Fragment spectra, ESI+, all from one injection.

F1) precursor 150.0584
104.053 / 100 [C4H10NS+ loss of CH2O2]; 56.050 / 87 [C3H6N+ loss of C2H6O2S]; 133.032 / 68 [C5H9O2S+ loss of NH3]; 61.011 / 30 [C2H5S+ loss of C3H7NO2]; 102.055 / 27 [C4H8NO2+ loss of CH4S]; 150.058 / 12 [precursor]; 87.026 / 10 [C4H7S+ loss of CH5NO2]; 74.060 / 7 [C3H8NO+ loss of C2H4OS]; 105.057 / 5; 134.035 / 5
ID: Neutral formula C5H11NO2S ([M+H]+); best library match Methionine, SMILES CSCCC(N)C(=O)O. Retention time: 20 s.

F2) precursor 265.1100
122.071 / 100 [C6H8N3+]; 238.039 / 37; 256.049 / 30; 144.048 / 29 [C6H10NOS+]; 202.108 / 28; 104.053 / 12 [C4H10NS+]; 194.049 / 11; 86.097 / 11 [C5H12N+]; 84.081 / 11 [C5H10N+]; 220.119 / 10
ID: Composition C12H17N4OS+; not identified further. Class: Diazines. Retention time: 22 s.

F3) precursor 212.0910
70.065 / 100 [C4H8N+]; 120.081 / 78 [C8H10N+ loss of C2H4O4]; 212.091 / 76 [precursor]; 84.081 / 40 [C5H10N+]; 195.077 / 38; 194.081 / 35 [C10H12NO3+ loss of H2O]; 167.080 / 34; 166.086 / 33 [C9H12NO2+ loss of CH2O2]; 139.039 / 31 [C7H7O3+ loss of C3H7NO]; 84.045 / 30 [C4H6NO+]
ID: Composition C10H14NO4+; not identified further. Retention time: 24 s.

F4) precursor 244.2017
244.202 / 100 [precursor]; 100.076 / 80 [C5H10NO+]; 114.091 / 58 [C6H12NO+]; 116.071 / 14 [C5H10NO2+]; 70.066 / 13 [C4H8N+]; 227.103 / 11; 86.097 / 11 [C5H12N+]; 128.107 / 10 [C7H14NO+]; 84.081 / 9 [C5H10N+]; 84.045 / 8 [C4H6NO+]
ID: Composition C12H26N3O2+; not identified further. Class: Carboxylic acids and derivatives. Retention time: 25 s.

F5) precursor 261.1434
86.097 / 100 [C5H12N+]; 148.060 / 18 [C5H10NO4+]; 84.081 / 14 [C5H10N+]; 57.070 / 9 [C4H9+]; 129.102 / 8 [C6H13N2O+]; 72.081 / 8 [C4H10N+]; 261.147 / 7 [precursor]; 60.045 / 6 [C2H6NO+]; 147.113 / 5 [C6H15N2O2+]; 130.050 / 5 [C5H8NO3+]
ID: Level 2: Leu-Glu | C11H20N2O5 | [M+H]+ | CC(C)CC(N)C(=O)NC(CCC(=O)O)C(=O)O No standard was run, so an isomer is possible. Retention time: 25 s.

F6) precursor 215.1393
116.071 / 100 [C5H10NO2+ from *N1CCCC1C(=O)O]; 72.081 / 50 [C4H10N+ valine immonium]; 70.065 / 19 [C4H8N+ pyrrolinium (proline/pyrrolidine immonium)]; 215.139 / 14 [precursor]; 84.960 / 10; 117.074 / 6; 128.951 / 5; 206.070 / 4; 176.938 / 3; 157.026 / 3
ID: [M+H]+, C10H18N2O3, CC(C)C(N)C(=O)N1CCCC1C(=O)O, Valylproline [level 2]. Retention time: 26 s.

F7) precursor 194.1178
194.118 / 100 [precursor]; 135.044 / 48 [C8H7O2+ loss of C3H9N]; 58.066 / 16 [C3H8N+]; 86.097 / 6 [C5H12N+]; 153.055 / 6; 72.081 / 5 [C4H10N+]; 176.071 / 5; 170.973 / 4; 141.971 / 4; 136.048 / 4
ID: C11H16NO2+; most likely C11H15NO2 as [M+H]+. No structure assigned. Retention time: 27 s.

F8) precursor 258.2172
114.091 / 100 [C6H12NO+]; 258.217 / 100 [precursor]; 86.097 / 39 [C5H12N+]; 100.076 / 28 [C5H10NO+]; 128.107 / 25 [C7H14NO+]; 72.081 / 11 [C4H10N+]; 84.081 / 9 [C5H10N+]; 140.068 / 9; 129.102 / 8 [C6H13N2O+]; 115.095 / 7
ID: C13H28N3O2+; most likely C13H27N3O2 as [M+H]+. No structure assigned. Retention time: 32 s.
Chance of each structure for C13H27N3O2 [M+H]+: CCCC(=O)NCCCCNCCCNC(C)=O (in silico): 0.07; CC(=O)NCCCCCNCCCCNC(C)=O (in silico): 0.06; CC(=O)NCCCCCNC(=O)CCCCCN (in silico): 0.03; something else: 0.84

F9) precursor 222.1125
222.113 / 100 [precursor]; 178.123 / 45 [C11H16NO+ loss of CO2]; 119.049 / 43 [C8H7O+]; 58.066 / 43 [C3H8N+]; 90.977 / 21; 175.087 / 17; 163.039 / 14 [C9H7O3+ loss of C3H9N]; 91.054 / 13 [C7H7+]; 135.044 / 12 [C8H7O2+ loss of C4H9NO]; 206.118 / 11
ID: Composition C12H16NO3+; not identified further. Retention time: 33 s.
Chance of each structure for C12H16NO3 [M]+: C[N+](C)(C)CC(=O)c1ccc(C(=O)O)cc1 (in silico): 0.09; C[N+](C)(C)C(C(=O)O)C(=O)c1ccccc1 (in silico): 0.07; something else: 0.84

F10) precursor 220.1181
90.055 / 100 [C3H8NO2+]; 220.118 / 36 [precursor]; 202.107 / 33 [C9H16NO4+ loss of H2O]; 184.097 / 22 [C9H14NO3+ loss of 2 H2O]; 116.034 / 17 [C4H6NO3+ from *C(=O)NCCC(=O)O]; 90.977 / 15; 60.045 / 11; 124.076 / 11 [C7H10NO+ loss of C2H8O4]; 132.102 / 9; 103.075 / 8 [C5H11O2+ from *C(O)C(C)(C)CO]
ID: C9H17NO5, seen as [M+H]+. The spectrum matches pantothenic acid, CC(C)(CO)C(O)C(=O)NCCC(=O)O (MSI level 2). Retention time: 35 s.

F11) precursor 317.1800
86.097 / 100 [C5H12N+]; 70.065 / 22 [C4H8N+]; 116.071 / 18 [C5H10NO2+]; 143.118 / 16 [C7H15N2O+]; 84.081 / 15 [C5H10N+]; 72.081 / 12 [C4H10N+]; 185.165 / 11 [C10H21N2O+]; 130.086 / 10 [C6H12NO2+]; 148.060 / 10 [C5H10NO4+]; 189.123 / 9 [C8H17N2O3+]
ID: C13H25N4O5+; most likely C13H24N4O5 as [M+H]+. No structure assigned. Retention time: 36 s.

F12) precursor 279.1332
116.071 / 100 [C5H10NO2+ from *N1CCCC1C(=O)O]; 136.076 / 99 [C8H10NO+ tyrosine immonium]; 70.065 / 18 [C4H8N+ pyrrolinium (proline/pyrrolidine immonium)]; 279.134 / 17 [precursor]; 149.023 / 8 [C8H5O3+]; 137.079 / 8; 204.044 / 8; 86.097 / 7 [C5H12N+]; 228.914 / 6; 117.074 / 5
ID: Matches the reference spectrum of tyrosyl-proline. Formula C14H18N2O4, ion [M+H]+, structure c1(CC(N)C(=O)N2CCCC2C(=O)O)ccc(O)cc1. Retention time: 37 s.

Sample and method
Species: Mus musculus
Mass spectrometer: Q Exactive
Preparation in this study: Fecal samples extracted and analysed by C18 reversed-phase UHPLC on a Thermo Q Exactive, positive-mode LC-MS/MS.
Sample: treatment: sleep disruption; latitude and longitude as deposited: 42.06 N, 87.67 W; method: C18 RP UHPLC, Q Exactive, positive mode; medium: high-fat diet; strain: C57BL/6N; time: day 4 of sleep disruption; material: feces
Project: ONR MouseStudy
